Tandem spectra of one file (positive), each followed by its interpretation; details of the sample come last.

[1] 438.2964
438.2971 | 100 = precursor; 421.3519 | 2; 421.2711 | 3; 420.2870 | 26 = C21H43NO5P+; 395.2555 | 3; 364.2609 | 7 = C18H39NO4P+; 284.2951 | 30 = C18H38NO+; 266.2846 | 62 = C18H36N+; 239.1487 | 5; 198.0530 | 1 = C5H13NO5P+; 155.0102 | 4 = C3H8O5P+; 142.0266 | 1 = C2H9NO4P+; 133.0863 | 1; 89.0610 | 1; 84.0823 | 1
Interpretation: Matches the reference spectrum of LPE O-16:1: C21H44NO6P, ion [M+H]+. Compound class: ether lysophosphatidylethanolamine. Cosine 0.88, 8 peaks. RT 126 s.

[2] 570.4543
570.4567 | 100 = precursor; 568.6348 | 1; 553.4318 | 7 = C29H61O9+; 512.3649 | 1; 511.2785 | 2; 376.3170 | 1; 371.2287 | 45 = C16H35O9+; 353.2174 | 1; 327.2017 | 2 = C14H31O8+; 283.1755 | 2; 265.1639 | 1; 239.1504 | 1; 221.1392 | 2 = C10H21O5+; 177.1121 | 8 = C8H17O4+; 133.0865 | 11 = C6H13O3+; 89.0612 | 5
Interpretation: Likely formula C29H60O9 ([M+NH4]+, ion C29H64NO9+). Class: Organooxygen compounds. Confidence 0.96. RT 124 s.
Chance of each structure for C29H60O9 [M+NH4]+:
  CCCCCCCCCCCC(C)OCCOCCOCCOCCOCCOCCOCCOCCO: 0.23
  CCCCCCCCCCCCCOCCOCCOCCOCCOCCOCCOCCOCCO: 0.06
  CCCCCCC(CCCCCC)OCCOCCOCCOCCOCCOCCOCCOCCO (in silico): 0.03
  other: 0.68

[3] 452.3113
452.3136 | 100 = precursor; 435.3679 | 5; 434.3012 | 14 = C22H45NO5P+; 409.2712 | 2 = C20H42O6P+; 393.2928 | 1; 378.2743 | 3; 298.3105 | 15 = C19H40NO+; 280.3004 | 36 = C19H38N+; 239.1493 | 11; 177.1098 | 1; 155.0099 | 1; 142.0258 | 1; 133.0855 | 3; 89.0600 | 2; 84.0818 | 1
Interpretation: Lipid LPE O-17:1 (C22H46NO6P, [M+H]+); chains and positions are not fixed. Confidence 0.94. RT 151 s.

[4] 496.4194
496.4191 | 100 = precursor; 494.8362 | 1; 479.3944 | 20 = C26H55O7+; 283.1753 | 70 = C12H27O7+; 239.1494 | 2; 221.1385 | 1; 195.1224 | 2; 184.0728 | 3; 177.1119 | 8; 133.0864 | 14; 89.0609 | 10
Interpretation: Likely formula C26H54O7 ([M+NH4]+, ion C26H58NO7+). Class: Organooxygen compounds. Confidence 0.99. RT 156 s.
Chance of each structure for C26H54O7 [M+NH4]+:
  3,6,9,12,15,18-Hexaoxadotriacontan-1-ol, CCCCCCCCCCCCCCOCCOCCOCCOCCOCCOCCO: 0.30
  CCCCCCCCCCCCC(C)OCCOCCOCCOCCOCCOCCO (in silico): 0.07
  other: 0.63

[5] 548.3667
548.3680 | 100 = precursor; 546.6071 | 1; 531.2786 | 8; 530.3571 | 5; 489.2343 | 7; 488.0490 | 1; 471.2852 | 1; 428.0161 | 1; 427.0121 | 1; 397.2000 | 1; 195.0356 | 19; 184.0723 | 45 = C9H12O4+•; 133.0657 | 1; 125.0006 | 3 = C2H6O4P+; 119.0852 | 3 = C9H11+; 116.9658 | 1; 104.1084 | 1; 86.0977 | 2
Interpretation: lysophosphatidylcholine; LPC 20:2; C28H54NO7P; [M+H]+. Double-bond position and branching are not determined. RT 118 s.

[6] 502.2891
502.2901 | 100 = precursor; 500.6966 | 1; 484.2781 | 1; 459.2486 | 62 = C21H41NaO7P+; 443.2553 | 6; 441.2375 | 13 = C21H39NaO6P+; 379.2767 | 1; 361.2707 | 1 = C21H38NaO3+; 339.2888 | 10; 195.0034 | 2 = C3H9NaO6P+; 120.9658 | 1
Interpretation: [M+Na]+ of LPE 18:1, C23H46NO7P; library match, given at the level the spectrum supports. Double-bond position and branching are not determined. Compound class: lysophosphatidylethanolamine. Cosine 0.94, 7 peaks. RT 120 s.

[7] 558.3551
558.3563 | 100 = precursor; 541.3580 | 2; 540.3474 | 14 = C29H51NO6P+; 515.3248 | 1; 515.2832 | 1; 462.9955 | 1; 417.3713 | 2 = C28H49O2+; 417.3361 | 30 = C27H45O3+; 386.3448 | 3 = C26H44NO+; 386.3286 | 1; 369.3445 | 1; 343.2914 | 2; 161.1364 | 1; 157.0997 | 1; 133.1059 | 1; 119.0887 | 1; 95.0896 | 1; 62.0611 | 1
Interpretation: Lipid: LPE 24:4 (C29H52NO7P, [M+H]+). RT 163 s.

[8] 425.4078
425.4083 | 57 = precursor; 408.3368 | 2; 365.2567 | 1; 326.3070 | 54 = C20H40NO2+; 324.2005 | 1; 321.3267 | 1; 309.2802 | 7 = C20H37O2+; 247.2494 | 2; 240.1496 | 2; 195.0379 | 2; 100.1128 | 100 = C6H14N+; 85.0304 | 1; 83.0871 | 6; 62.0611 | 1; 55.0592 | 3
Interpretation: The ion is C26H53N2O2+. Class: Fatty Acyls. Confidence 0.93. RT 158 s.

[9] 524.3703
524.3682 | 100 = precursor; 522.6944 | 2; 506.3595 | 25 = C26H53NO6P+; 447.2867 | 2; 341.3044 | 4 = C21H41O3+; 258.1091 | 2 = C8H21NO6P+; 184.0738 | 52 = C5H15NO4P+; 166.0631 | 1; 124.9999 | 4 = C2H6O4P+; 104.1081 | 13 = C5H14NO+; 86.0977 | 2; 60.0833 | 1
Interpretation: LPC 18:0, C26H54NO7P, [M+H]+; lysophosphatidylcholine by its class-specific fragments. The spectrum gives chain length, not branching or attachment site. RT 154 s.

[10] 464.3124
464.3118 | 98 = precursor; 446.3025 | 59 = C23H45NO5P+; 421.2707 | 2; 390.2771 | 19 = C20H41NO4P+; 310.3109 | 75 = C20H40NO+; 292.3003 | 100 = C20H38N+; 198.0523 | 2; 173.0215 | 4 = C3H10O6P+; 155.0105 | 5 = C3H8O5P+; 142.0269 | 2; 109.1022 | 1; 98.9850 | 2; 95.0865 | 2; 84.0823 | 2; 81.0719 | 2
Interpretation: The ion is C23H47NO6P+. Class: Glycerophospholipids. Confidence 1.00. RT 132 s.

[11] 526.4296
526.4304 | 100 = precursor; 524.7408 | 1; 509.4048 | 11 = C27H57O8+; 509.1820 | 22; 508.3105 | 1; 453.1195 | 9; 421.2628 | 1; 397.0594 | 2; 341.3018 | 2; 327.2015 | 52 = C14H31O8+; 283.1750 | 2; 241.0630 | 1; 239.1500 | 2; 223.0523 | 4; 221.1379 | 2; 177.1121 | 7; 133.0856 | 14; 89.0609 | 8
Interpretation: Likely formula C27H56O8 ([M+NH4]+, ion C27H60NO8+). Class: Organooxygen compounds. Confidence 0.92. RT 128 s.

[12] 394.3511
394.3523 | 35 = precursor; 377.3256 | 58 = C21H45O5+; 195.1228 | 100 = C8H19O5+; 177.1124 | 5; 151.0968 | 4 = C6H15O4+; 133.0862 | 19; 107.0702 | 2; 89.0610 | 18
Interpretation: Likely formula C21H44O5 ([M+NH4]+, ion C21H48NO5+). Class: Organooxygen compounds. Confidence 0.95. RT 137 s.
Chance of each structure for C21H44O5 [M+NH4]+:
  2-[2-[2-(2-tridecoxyethoxy)ethoxy]ethoxy]ethanol, CCCCCCCCCCCCCOCCOCCOCCOCCO: 0.26
  2-[2-[2-[2-(11-methyldodecoxy)ethoxy]ethoxy]ethoxy]ethanol, CC(C)CCCCCCCCCCOCCOCCOCCOCCO: 0.03
  other: 0.71

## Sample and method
Organism: Mus musculus
Material: sciatic nerve
Time: 36 weeks of age
Treatment: control diet
Strain: BKS (C57BLKS/J)
Method: QTOF positive mode
Genotype: db/+ heterozygote
Project: Metabolomics Workbench ST000780 - GNPS - High fat diet and sciatic nerves functions
Repository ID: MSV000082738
